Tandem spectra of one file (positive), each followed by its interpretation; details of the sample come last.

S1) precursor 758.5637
110.063; 61 / 116.063; 41 / 120.078; 49 / 125.021; 80 / 128.039; 42 / 184.072; 180 C5H15NO4P+ / 293.087; 75 / 294.101; 52
315.083; 112 / 317.099; 42 / 324.998; 44 / 347.007; 68 / 349.026; 38 / 358.959; 47 / 413.211; 38 / 479.041; 38
575.737; 53 / 687.011; 50 / 695.007; 49 / 740.236; 42 / 748.748; 49 / 758.569; 1000 C42H81NO8P+ precursor
Identity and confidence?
[M+H]+ of PC 34:2, C42H80NO8P (rule-based lipid annotation). Elutes at 453 s.

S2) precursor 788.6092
92.054; 10 / 100.061; 14 / 104.106; 15 C5H14NO+ / 105.069; 13 C8H9+ / 124.993; 24 / 126.999; 10 / 184.074; 71 / 311.158; 8 C13H28O6P+
324.000; 11 / 365.318; 11 / 387.964; 9 / 404.701; 10 / 431.213; 11 / 519.775; 10 / 525.375; 8 / 592.368; 11
648.498; 8 / 758.550; 8 / 778.818; 10 / 780.589; 10 / 784.768; 9 / 788.609; 1000 C44H87NO8P+ precursor
Annotation?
[M+H]+ of PC 36:1, C44H86NO8P (rule-based lipid annotation). Elutes at 550 s.

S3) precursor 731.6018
86.088; 19 / 98.984; 48 H4O4P+ / 104.109; 168 / 124.996; 190 / 184.074; 115 C12H10NO+ / 261.102; 18 / 279.008; 26 / 289.280; 17
339.299; 17 C20H39N2O2+ / 392.282; 28 / 502.268; 22 / 544.149; 21 / 587.508; 21 / 649.266; 17 / 657.523; 18 C38H74O6P+ (loss of C3H10N2) / 669.502; 20
712.992; 49 / 714.575; 23 C41H81NO6P+ (loss of NH3) / 715.509; 17 / 728.543; 22 / 729.580; 75 / 731.599; 1000 C41H84N2O6P+ precursor
What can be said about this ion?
Lipid: SM 36:1;O2 (C41H83N2O6P, [M+H]+). Elutes at 559 s.

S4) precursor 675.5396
98.978; 71 / 104.103; 193 / 124.999; 188 C2H6O4P+ / 155.023; 23 / 184.072; 168 C5H15NO4P+ / 290.067; 18 / 319.186; 19 / 357.221; 22
381.307; 21 C22H41N2O3+ / 483.234; 26 / 507.876; 21 / 521.327; 31 / 535.407; 33 C29H60O6P+ (loss of C8H16N2) / 542.330; 143 / 543.335; 23 / 562.767; 18
574.288; 30 / 616.256; 19 / 623.366; 18 / 651.009; 23 / 657.517; 59 / 675.536; 1000 C37H76N2O6P+ precursor
Best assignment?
SM 32:1;O2, C37H75N2O6P, [M+H]+; sphingomyelin by its class-specific fragments. Elutes at 569 s.

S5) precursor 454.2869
104.102; 157 / 282.268; 156 / 313.270; 1000 C19H37O3+ (loss of C2H8NO4P) / 314.273; 108 / 393.238; 58 C19H38O6P+ (loss of C2H7NO) / 452.234; 177
What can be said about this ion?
lysophosphatidylethanolamine; LPE 16:0; C21H44NO7P; [M+H]+. Branching and the place of the chain on the backbone are not determined. Elutes at 572 s.

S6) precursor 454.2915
97.067; 60 / 98.977; 91 / 107.085; 41 C8H11+ / 124.997; 59 / 263.245; 47 / 279.226; 51 / 282.275; 138 / 289.236; 43 C16H33O4+ (loss of C5H12NO3P)
313.272; 1000 C19H37O3+ (loss of C2H8NO4P) / 314.272; 221 / 393.252; 63 / 423.122; 45 / 452.240; 236
What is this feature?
LPE 16:0, C21H44NO7P, [M+H]+; lysophosphatidylethanolamine by its class-specific fragments. The spectrum gives chain length, not branching or attachment site. Elutes at 574 s.

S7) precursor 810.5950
95.090; 13 / 98.983; 19 H4O4P+ / 104.108; 68 / 105.063; 19 / 121.060; 16 / 124.997; 259 / 184.074; 171 C12H10NO+ / 186.067; 13
363.850; 13 / 437.030; 15 / 442.474; 16 / 466.306; 15 C26H45NO4P+ / 505.519; 12 / 507.385; 18 / 519.344; 13 C27H52O7P+ / 520.333; 20
543.525; 15 / 639.341; 13 / 662.895; 19 / 718.581; 13 C44H81NO4P+ (loss of C2H4O4) / 807.682; 18 / 810.600; 1000 C46H85NO8P+ precursor
Which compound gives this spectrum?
Fragments are those of a phosphatidylcholine. Mass fits PC 38:4, C46H84NO8P, as [M+H]+. Elutes at 580 s.

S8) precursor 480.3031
98.983; 47 H4O4P+ / 308.291; 112 C20H38NO+ (loss of C3H9O6P) / 339.288; 1000 C21H39O3+ (loss of C2H8NO4P) / 340.294; 218
Annotation?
Lipid: LPE 18:1 (C23H46NO7P, [M+H]+). Elutes at 581 s.

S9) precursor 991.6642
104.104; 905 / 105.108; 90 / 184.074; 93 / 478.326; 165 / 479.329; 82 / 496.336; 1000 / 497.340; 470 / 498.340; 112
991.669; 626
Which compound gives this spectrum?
Composition C48H101N2O14P2+; not identified further. Elutes at 588 s.

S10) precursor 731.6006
86.094; 36 / 95.075; 21 / 104.106; 82 C5H14NO+ / 105.096; 25 / 109.094; 22 / 119.075; 29 / 124.997; 215 C4HN2O3+ / 126.000; 21
184.071; 309 C5H15NO4P+ / 185.081; 36 / 337.270; 51 / 392.290; 55 / 438.466; 26 C29H60NO+ / 496.341; 67 / 497.321; 34 / 570.700; 21
587.523; 24 / 665.527; 27 / 679.843; 26 / 728.544; 45 / 729.587; 59 / 731.595; 1000 C41H84N2O6P+ precursor
Which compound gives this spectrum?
sphingomyelin; SM 36:1;O2; C41H83N2O6P; [M+H]+. Sum composition; the individual chains are not resolved. Elutes at 596 s.

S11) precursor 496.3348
98.981; 43 / 104.106; 335 C5H14NO+ / 124.999; 104 C2H6O4P+ / 258.111; 17 / 313.256; 22 / 419.257; 28 / 478.330; 110 C24H49NO6P+ (loss of H2O) / 479.329; 28
494.578; 20 / 496.337; 1000 C24H51NO7P+ precursor
What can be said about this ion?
Composition C24H51NO7P+; not identified further. Elutes at 610 s.

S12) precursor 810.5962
98.981; 23 / 104.104; 71 / 124.996; 162 / 184.074; 267 / 627.529; 11 C41H71O4+ (loss of C5H14NO4P) / 752.505; 13 / 793.628; 26 / 794.660; 14
807.006; 15 / 807.178; 13 / 810.597; 1000 C46H85NO8P+ precursor
Which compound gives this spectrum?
[M+H]+ of PC 38:4, C46H84NO8P (rule-based lipid annotation). Elutes at 643 s.

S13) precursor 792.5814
104.100; 150 / 124.989; 162 / 184.071; 415 C5H15NO4P+ / 287.249; 45 / 296.226; 45 / 409.360; 66 / 431.119; 56 / 530.308; 57
597.444; 48 / 653.543; 178 / 655.534; 45 / 679.287; 52 / 737.453; 137 / 758.568; 47 / 759.578; 37 / 761.856; 37
775.713; 45 / 780.565; 45 / 781.567; 66 / 782.540; 52 / 789.001; 37 / 792.577; 1000 C46H83NO7P+ precursor
Identity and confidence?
Lipid: PC O-38:6 (C46H82NO7P, [M+H]+). Only the total of carbons and double bonds is known. Elutes at 692 s.

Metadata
Species: Homo sapiens
Mass spectrometer: micrOTOF-Q II
Study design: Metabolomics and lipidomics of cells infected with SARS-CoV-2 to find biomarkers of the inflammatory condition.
Method: HPLC-MS, micrOTOF-Q II
Title: Study on the metabolomics and lipidomics approach of cells infected by SARS-CoV-2 virus (Brazil)
Keywords: mass spectrometry, metabolomics, lipidomics, SARS-CoV-2
